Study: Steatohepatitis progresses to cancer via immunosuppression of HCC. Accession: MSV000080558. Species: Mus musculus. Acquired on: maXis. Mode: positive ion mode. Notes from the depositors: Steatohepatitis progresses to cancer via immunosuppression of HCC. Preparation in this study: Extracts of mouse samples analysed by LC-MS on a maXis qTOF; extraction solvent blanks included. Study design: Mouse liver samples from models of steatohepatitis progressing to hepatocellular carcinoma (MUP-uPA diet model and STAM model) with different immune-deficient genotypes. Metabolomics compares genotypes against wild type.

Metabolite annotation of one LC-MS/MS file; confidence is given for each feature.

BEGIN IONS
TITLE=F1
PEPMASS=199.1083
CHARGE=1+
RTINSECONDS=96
84.0770 2
86.0921 3
135.0910 5 C8H11N2+ (loss of CH2O2 + H2O)
138.0783 9 C7H10N2O+•
139.0859 15 C7H11N2O+ (loss of C2H4O2)
151.0870 3 C8H11N2O+ (loss of CH4O2)
163.0859 8 C9H11N2O+ (loss of 2 H2O)
181.0956 10
182.0760 3
199.1082 100 C9H15N2O3+ (precursor)
END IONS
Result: The ion is C9H15N2O3+.

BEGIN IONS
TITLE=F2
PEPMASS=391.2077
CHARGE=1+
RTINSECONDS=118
116.0701 20 C5H10NO2+
136.0778 11
212.1291 14 C11H18NO3+ (loss of C6H13NO5)
230.1390 88 C11H20NO4+ (loss of C6H11NO4)
248.1533 14
307.1660 39 C16H23N2O4+ (loss of CH8O4)
355.1872 79 C17H27N2O6+ (loss of 2 H2O)
373.1977 39 C17H29N2O7+ (loss of H2O)
389.2021 12
391.2085 100 C17H31N2O8+ (precursor)
END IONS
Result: C17H31N2O8+; most likely C17H30N2O8 as [M+H]+. No structure assigned. Class: Carboxylic acids and derivatives.

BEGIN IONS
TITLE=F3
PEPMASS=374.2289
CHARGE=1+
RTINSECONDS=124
86.0951 84
116.0707 16 C5H10NO2+
136.0747 22 C8H10NO+
148.0614 18
199.1807 41 C11H23N2O+ (loss of C6H9NO5)
227.1763 100 C12H23N2O2+ (loss of C5H9NO4)
261.1459 23 C14H19N3O2+•
262.1186 13 C15H18O4+•
372.2111 12
374.2270 76 C17H32N3O6+ (precursor)
END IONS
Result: C17H32N3O6+; most likely C17H31N3O6 as [M+H]+. No structure assigned.
Possible structures for C17H31N3O6 [M+H]+ (probability): 9% Leu-Leu-Glu, CC(C)CC(N)C(=O)NC(CC(C)C)C(=O)NC(CCC(=O)O)C(=O)O; 5% Ile-Ile-Glu, CCC(C)C(N)C(=O)NC(C(=O)NC(CCC(=O)O)C(=O)O)C(C)CC; 4% Leu-Ile-Glu, CCC(C)C(NC(=O)C(N)CC(C)C)C(=O)NC(CCC(=O)O)C(=O)O; 4% Ile-Leu-Glu, CCC(C)C(N)C(=O)NC(CC(C)C)C(=O)NC(CCC(=O)O)C(=O)O; 78% other

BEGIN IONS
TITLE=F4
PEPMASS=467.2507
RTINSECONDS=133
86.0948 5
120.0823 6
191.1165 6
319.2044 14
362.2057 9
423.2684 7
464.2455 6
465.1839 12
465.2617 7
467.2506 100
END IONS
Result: No confident match or formula.

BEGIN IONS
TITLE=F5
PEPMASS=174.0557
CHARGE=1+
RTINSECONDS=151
128.0492 16 C9H6N+ (loss of CH2O2)
132.0449 2
146.0594 100 C9H8NO+ (loss of CO)
147.0623 10
174.0559 10 C10H8NO2+ (precursor)
END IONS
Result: The ion is C10H8NO2+.
Possible structures (probability): 30% (2-oxo-2,3-dihydro-1H-indol-3-yl)acetic acid, O=C(O)CC1C(O)=Nc2ccccc21 as [M+H-H2O]+; 10% 2-quinolinecarboxylic acid, O=C(O)c1ccc2ccccc2n1 as [M+H]+; 7% N-Phenylmaleimide, O=C1C=CC(=O)N1c1ccccc1 as [M+H]+; 53% other

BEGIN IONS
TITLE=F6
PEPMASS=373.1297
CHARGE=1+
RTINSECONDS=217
137.0603 100 C8H9O2+
191.0729 13
219.0655 36 C12H11O4+ (loss of C8H10O3)
327.1229 41 C19H19O5+ (loss of CH2O2)
337.1154 13
355.1169 52 C20H19O6+ (loss of H2O)
371.2011 12
371.2234 14
371.2535 14
373.1308 44 C20H21O7+ (precursor)
END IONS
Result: The ion is C20H21O7+.
Possible structures for C20H20O7 [M+H]+ (probability): 20% COc1cc(O)cc(C2OC(=O)C3C(c4cc(O)cc(OC)c4)OCC23)c1; 7% COc1cc(CC2C(=O)OCC2c2cc(OC)c3c(c2)OCO3)ccc1O; 73% other

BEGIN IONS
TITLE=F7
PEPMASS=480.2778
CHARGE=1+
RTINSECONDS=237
119.0872 12
126.0211 68 C2H8NO3S+
161.1309 17
175.1476 12 C13H19+
319.2388 18
337.2563 26 C21H37OS+ (loss of C5H5NO4)
355.2619 21 C24H35O2+ (loss of C2H7NO3S)
462.2679 46 C26H40NO4S+ (loss of H2O)
478.2777 24
480.2797 100
END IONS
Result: The ion is C26H42NO5S+. Class: Steroids and steroid derivatives. May be an in-source fragment.

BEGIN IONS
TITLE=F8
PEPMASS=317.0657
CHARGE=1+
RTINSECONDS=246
110.0702 4
239.1626 4
245.0444 4 C13H9O5+ (loss of C3H4O2)
274.0485 31 C14H10O6+•
275.0506 5
302.0430 37 C15H10O7+•
303.0452 9
315.0488 12
315.0874 6
317.0666 100 C16H13O7+ (precursor)
END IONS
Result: The ion is C16H13O7+. Class: Flavonoids.

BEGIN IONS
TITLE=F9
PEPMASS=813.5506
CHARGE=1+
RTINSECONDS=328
335.2446 14 C17H35O6+
343.2639 16 C23H35O2+
353.2487 46 C24H33O2+
354.2547 18
371.2590 43 C24H35O3+
372.2628 17
389.2687 50 C24H37O4+
390.2725 14
407.2798 100 C24H39O5+
408.2847 18
END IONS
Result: The ion is C48H77O10+. Class: Steroids and steroid derivatives.

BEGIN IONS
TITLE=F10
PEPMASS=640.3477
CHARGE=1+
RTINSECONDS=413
188.0935 7
220.0367 8 C7H11NO5P+
304.0808 12
337.2747 100 C21H37O3+
338.2785 24
341.1093 6
556.3000 7
604.3278 11
622.3283 9
640.3468 71 C29H55NO12P+ (precursor)
END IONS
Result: C29H55NO12P+; most likely C29H54NO12P as [M+H]+. No structure assigned. Class: Glycerophospholipids.
Possible structures for C29H54NO12P [M+H]+ (probability): 19% CCCCCC=CCC=CCCCCCCCC(=O)OC(CO)COP(=O)(O)OCCNCC1(O)OCC(O)C(O)C1O; 18% CCCCCC=CCC=CCCCCCCCC(=O)OCC(O)COP(=O)(O)OCCNCC1(O)OCC(O)C(O)C1O; 63% other

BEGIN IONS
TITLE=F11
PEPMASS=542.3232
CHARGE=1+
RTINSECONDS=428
86.0950 6
146.9818 33 C2H5NaO4P+
184.0736 31
337.2762 18 C24H35N+•
338.2794 4
483.2492 19 C23H41NaO7P+ (loss of C3H9N)
484.2515 6
539.3149 7
539.8171 5
542.3224 100 C26H50NNaO7P+ (precursor)
END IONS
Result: The ion is C26H50NNaO7P+. Class: Glycerophospholipids.

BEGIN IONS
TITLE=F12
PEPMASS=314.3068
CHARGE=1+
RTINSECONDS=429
81.0676 2
83.0853 3 C6H11+
95.0848 13 C7H11+
266.2847 10 C18H36N+ (loss of CH4O2)
267.2809 4
278.2794 5
295.2102 3
296.2961 68 C19H38NO+ (loss of H2O)
297.3007 18
314.3051 100 C19H40NO2+ (precursor)
END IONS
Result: C19H40NO2+; most likely C19H39NO2 as [M+H]+. No structure assigned.

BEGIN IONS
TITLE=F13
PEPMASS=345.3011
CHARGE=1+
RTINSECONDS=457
81.0682 25
97.1007 20 C7H13+
109.1019 16 C8H13+
111.1175 22 C8H15+
197.1554 18
245.2283 25
263.2380 59 C18H31O+ (loss of C2H10O3)
266.2860 28
281.2481 65 C18H33O2+ (loss of C2H8O2)
327.2905 100 C20H39O3+ (loss of H2O)
END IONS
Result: C20H41O4+; most likely C20H40O4 as [M+H]+. No structure assigned. Class: Fatty Acyls.

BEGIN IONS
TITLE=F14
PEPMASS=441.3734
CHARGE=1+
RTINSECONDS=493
95.0845 26 C7H11+
121.1002 20 C9H13+
133.1003 20 C10H13+
135.1171 28 C10H15+
147.1157 19
161.1307 19
203.1811 22
247.2049 29 C17H27O+ (loss of C13H22O)
423.3607 55 C30H47O+ (loss of H2O)
441.3740 100 C30H49O2+ (precursor)
END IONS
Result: The ion is C30H49O2+. Class: Prenol lipids.

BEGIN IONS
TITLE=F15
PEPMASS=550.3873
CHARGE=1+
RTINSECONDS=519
86.0949 2
104.1054 19
124.9996 4 C2H6O4P+
184.0738 69 C5H15NO4P+
185.0785 3
367.3179 3
532.3748 5 C28H55NO6P+ (loss of H2O)
547.3564 2
548.3629 2
550.3865 100 C28H57NO7P+ (precursor)
END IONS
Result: [M+H]+ of LPC 20:1, C28H56NO7P.

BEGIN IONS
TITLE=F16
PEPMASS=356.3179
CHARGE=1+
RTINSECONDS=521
81.0650 11
95.0829 11
98.1061 11
238.1671 10
278.2865 24
296.2994 19
320.2972 17
338.3067 100 C21H40NO2+ (loss of H2O)
339.3136 48
356.3163 74 C21H42NO3+ (precursor)
END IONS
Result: The ion is C21H42NO3+.

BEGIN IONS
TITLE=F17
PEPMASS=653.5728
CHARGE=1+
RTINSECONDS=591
135.1158 4
161.1330 3
179.1805 4
245.2273 21 C18H29+
246.2308 3
263.2383 36
264.2428 7
309.2800 100 C20H37O2+
310.2840 21
327.2890 5 C20H39O3+
END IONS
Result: The ion is C40H77O6+.

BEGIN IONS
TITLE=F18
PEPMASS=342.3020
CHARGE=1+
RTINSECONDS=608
111.1170 13 C8H15+
121.0986 24
139.1121 24 C9H15O+
147.1166 16 C11H15+ (loss of C9H25NO3)
261.2222 23 C18H29O+ (loss of C2H11NO2)
279.2324 100 C18H31O2+ (loss of C2H9NO)
280.2321 12
325.2769 66
326.2783 18
327.2853 12
END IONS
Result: The ion is C20H40NO3+.

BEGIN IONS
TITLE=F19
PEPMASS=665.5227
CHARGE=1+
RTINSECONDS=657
294.2780 5 C19H36NO+
337.2390 4
338.2366 5
506.4952 7 C33H64NO2+ (loss of C2H10NO5P)
524.5057 100 C33H66NO3+ (loss of C2H8NO4P)
525.5065 31
526.5130 9
662.5045 14
663.4932 5
665.5250 29 C35H74N2O7P+ (precursor)
END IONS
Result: C35H74N2O7P+; most likely C35H73N2O7P as [M+H]+. No structure assigned. Class: Organic phosphoric acids and derivatives.

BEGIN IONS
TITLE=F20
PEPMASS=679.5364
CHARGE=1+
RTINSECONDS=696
308.2936 6 C20H38NO+
326.3099 9
338.3383 7
339.3421 6
536.5041 42 C34H66NO3+ (loss of C2H10NO4P)
537.5074 15
538.5208 100 C34H68NO3+ (loss of C2H8NO4P)
539.5234 26
677.5213 16
679.5406 37 C36H76N2O7P+ (precursor)
END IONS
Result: [M+H]+ of PE-Cer 34:0;O3, C36H75N2O7P.
